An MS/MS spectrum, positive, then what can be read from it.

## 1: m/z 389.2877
371.2770; 999 (C21H39O5+ (loss of H2O)) / 255.2302; 540 (C16H31O2+ (loss of C5H10O4)) / 237.2199; 400 (C16H29O+ (loss of C5H12O5)) / 219.2094; 285 / 69.0701; 278 (C5H9+) / 83.0854; 270 (C6H11+) / 81.0699; 251 (C6H9+) / 225.0414; 240 / 97.1009; 208 (C7H13+) / 95.0852; 206 (C7H11+) / 121.1004; 196 (C9H13+) / 135.1160; 174 (C10H15+) / 57.0703; 171 (C4H9+) / 149.1313; 141 / 223.0622; 140 / 71.0857; 137 (C5H11+) / 109.1006; 128 (C8H13+) / 299.0595; 127 / 55.0547; 116 (C4H7+) / 67.0544; 111 (C5H7+) / 167.0543; 108 (C5H11O6+) / 107.0850; 102 (C8H11+) / 163.1474; 102 (C12H19+) / 139.1110; 97 (C9H15O+) / 123.1162; 89 (C9H15+) / 153.1266; 86 (C10H17O+) / 85.1011; 83 (C6H13+) / 93.0697; 81 (C7H9+).
What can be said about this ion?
Ion C21H41O6+; neutral C21H40O6, RDBE 2; structure open. RT 4.9 min.

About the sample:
Instrument: LTQ Orbitrap
Study design: A set of pure natural compounds isolated from various plant species by a company, run as standards for MS/MS spectral library building. No experimental comparison is designed.
Preparation in this study: Pure compounds analysed by LC-MS/MS on an LTQ Orbitrap in positive ion mode.
This injection: method: LTQ Orbitrap, positive mode; material: pure plant-isolated natural compound; run type: standard
Study: MSMS-Chooser-[PF078-Stds-01]
Tags: Natural produtcs, Plant isolated compounds, Pure compounds
